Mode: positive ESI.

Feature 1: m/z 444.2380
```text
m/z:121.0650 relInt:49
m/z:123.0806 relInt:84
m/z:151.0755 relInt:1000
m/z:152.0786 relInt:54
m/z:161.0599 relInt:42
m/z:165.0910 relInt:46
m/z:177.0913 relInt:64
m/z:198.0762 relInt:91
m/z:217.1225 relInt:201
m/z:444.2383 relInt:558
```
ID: Ion formula probably C25H34NO6+. (p = 0.82). RT 365 s.

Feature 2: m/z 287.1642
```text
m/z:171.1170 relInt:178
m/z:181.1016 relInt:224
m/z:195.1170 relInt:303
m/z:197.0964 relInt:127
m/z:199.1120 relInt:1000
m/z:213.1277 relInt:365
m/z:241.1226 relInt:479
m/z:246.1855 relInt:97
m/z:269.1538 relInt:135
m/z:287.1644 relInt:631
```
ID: Composition C18H23O3+; not identified further. (p = 1.00). RT 380 s.

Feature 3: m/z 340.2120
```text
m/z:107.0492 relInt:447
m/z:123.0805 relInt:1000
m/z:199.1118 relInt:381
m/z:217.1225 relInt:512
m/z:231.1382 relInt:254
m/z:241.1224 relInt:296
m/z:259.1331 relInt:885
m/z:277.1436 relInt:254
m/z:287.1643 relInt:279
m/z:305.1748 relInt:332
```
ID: Composition C18H30NO5+; not identified further. (p = 0.99). RT 381 s.

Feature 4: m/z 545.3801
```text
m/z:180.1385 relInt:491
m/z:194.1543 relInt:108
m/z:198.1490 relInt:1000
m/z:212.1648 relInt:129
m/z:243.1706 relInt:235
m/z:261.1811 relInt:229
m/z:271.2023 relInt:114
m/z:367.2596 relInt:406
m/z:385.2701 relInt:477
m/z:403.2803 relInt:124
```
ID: Ion C28H53N2O8+, likely [M+H]+ of C28H52N2O8; structure open. Class: Carboxylic acids and derivatives. (p = 1.00). RT 383 s.

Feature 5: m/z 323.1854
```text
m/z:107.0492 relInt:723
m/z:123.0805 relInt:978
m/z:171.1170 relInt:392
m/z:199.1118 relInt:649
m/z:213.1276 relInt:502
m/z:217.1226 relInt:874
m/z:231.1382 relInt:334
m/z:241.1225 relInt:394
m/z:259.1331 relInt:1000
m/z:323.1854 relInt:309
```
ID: Composition C18H27O5+; not identified further. (p = 0.99). RT 383 s.

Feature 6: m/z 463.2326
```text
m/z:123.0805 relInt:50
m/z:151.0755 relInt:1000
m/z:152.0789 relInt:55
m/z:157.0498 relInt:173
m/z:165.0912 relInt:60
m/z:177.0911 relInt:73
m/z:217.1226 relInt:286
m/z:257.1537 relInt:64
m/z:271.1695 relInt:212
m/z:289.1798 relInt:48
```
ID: Ion formula probably C25H35O8+. (p = 0.57). RT 396 s.

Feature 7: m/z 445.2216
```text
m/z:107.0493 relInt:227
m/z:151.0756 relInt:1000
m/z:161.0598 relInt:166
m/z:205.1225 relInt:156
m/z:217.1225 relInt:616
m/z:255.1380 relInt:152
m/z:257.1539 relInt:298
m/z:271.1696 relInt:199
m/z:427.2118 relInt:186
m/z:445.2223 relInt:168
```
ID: Composition C25H33O7+; not identified further. (p = 0.99). RT 396 s.

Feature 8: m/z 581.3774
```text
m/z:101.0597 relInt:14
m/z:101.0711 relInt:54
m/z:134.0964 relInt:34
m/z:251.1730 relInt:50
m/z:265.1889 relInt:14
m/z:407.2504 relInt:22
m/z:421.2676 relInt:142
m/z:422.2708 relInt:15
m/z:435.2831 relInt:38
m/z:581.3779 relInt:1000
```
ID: Ion C29H54N2NaO8+, likely [M+Na]+ of C29H54N2O8; structure open. Class: Carboxylic acids and derivatives. This ion alone may not settle the call. (p = 0.92). RT 398 s.

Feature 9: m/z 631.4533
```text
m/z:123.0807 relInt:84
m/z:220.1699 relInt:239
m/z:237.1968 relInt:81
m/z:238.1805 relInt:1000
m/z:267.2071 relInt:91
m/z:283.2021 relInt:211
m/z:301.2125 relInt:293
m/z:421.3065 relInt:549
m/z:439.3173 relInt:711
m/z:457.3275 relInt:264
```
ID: Ion C33H63N2O9+, likely [M+H]+ of C33H62N2O9; structure open. Class: Carboxylic acids and derivatives. (p = 0.99). RT 404 s.

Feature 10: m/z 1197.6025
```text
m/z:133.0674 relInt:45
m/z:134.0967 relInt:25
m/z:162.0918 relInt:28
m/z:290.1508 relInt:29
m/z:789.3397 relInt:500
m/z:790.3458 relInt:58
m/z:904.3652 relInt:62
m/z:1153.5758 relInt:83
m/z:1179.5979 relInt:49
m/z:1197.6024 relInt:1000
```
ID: Unassigned. RT 414 s.

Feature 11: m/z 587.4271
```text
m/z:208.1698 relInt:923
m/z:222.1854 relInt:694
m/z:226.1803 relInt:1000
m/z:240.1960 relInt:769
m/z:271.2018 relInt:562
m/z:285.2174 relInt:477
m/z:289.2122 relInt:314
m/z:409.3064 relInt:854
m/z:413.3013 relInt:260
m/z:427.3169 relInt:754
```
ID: Ion C31H59N2O8+, likely [M+H]+ of C31H58N2O8; structure open. Class: Carboxylic acids and derivatives. (p = 0.99). RT 429 s.

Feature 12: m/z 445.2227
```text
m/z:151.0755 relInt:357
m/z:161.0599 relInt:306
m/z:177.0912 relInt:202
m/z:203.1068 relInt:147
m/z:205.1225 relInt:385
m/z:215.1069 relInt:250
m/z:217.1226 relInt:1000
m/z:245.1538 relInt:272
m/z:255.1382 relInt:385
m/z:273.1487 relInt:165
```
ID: Composition C25H33O7+; not identified further. (p = 0.99). RT 433 s.

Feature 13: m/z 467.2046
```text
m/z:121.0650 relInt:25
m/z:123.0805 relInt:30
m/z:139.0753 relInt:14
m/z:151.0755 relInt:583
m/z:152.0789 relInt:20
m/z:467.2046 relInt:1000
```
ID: Composition C25H32NaO7+; not identified further. This ion alone may not settle the call. (p = 0.97). RT 433 s.

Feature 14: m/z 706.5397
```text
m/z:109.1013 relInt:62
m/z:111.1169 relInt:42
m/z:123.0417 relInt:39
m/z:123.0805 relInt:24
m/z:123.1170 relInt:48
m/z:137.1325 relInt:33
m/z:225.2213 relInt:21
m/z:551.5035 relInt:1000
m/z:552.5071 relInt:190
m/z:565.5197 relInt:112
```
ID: C38H76NO8P, [M+H]+: PC 30:0 or an isomer (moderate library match). Compound class: phosphatidylcholine. RT 492 s.

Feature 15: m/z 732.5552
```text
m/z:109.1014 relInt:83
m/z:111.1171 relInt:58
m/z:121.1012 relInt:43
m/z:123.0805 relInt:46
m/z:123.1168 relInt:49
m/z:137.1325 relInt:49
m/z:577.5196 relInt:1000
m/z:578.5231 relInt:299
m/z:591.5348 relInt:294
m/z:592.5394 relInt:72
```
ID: Composition C40H79NO8P+; not identified further. Class: Glycerophospholipids. (p = 0.99). RT 497 s.

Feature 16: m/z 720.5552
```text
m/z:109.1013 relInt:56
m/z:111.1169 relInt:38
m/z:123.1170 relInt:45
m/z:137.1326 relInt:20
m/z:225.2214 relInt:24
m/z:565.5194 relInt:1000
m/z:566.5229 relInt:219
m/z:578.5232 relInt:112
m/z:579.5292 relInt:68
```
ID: Composition C39H79NO8P+; not identified further. Class: Glycerophospholipids. (p = 0.99). RT 650 s.

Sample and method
Source: Streptomyces sp.
Instrument: Q Exactive
Preparation in this study: Strains grown 14 days at 28 C on solid ISP-2 in 96-deep-well plates, extracted with methanol by sonication, dried, redissolved in 50% methanol. Kinetex C18 UHPLC, Q Exactive, positive mode DDA.
Extract: methanol
Time: 14 days
Material: culture extract
Method: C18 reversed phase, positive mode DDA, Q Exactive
Medium: ISP-2 agar
Project: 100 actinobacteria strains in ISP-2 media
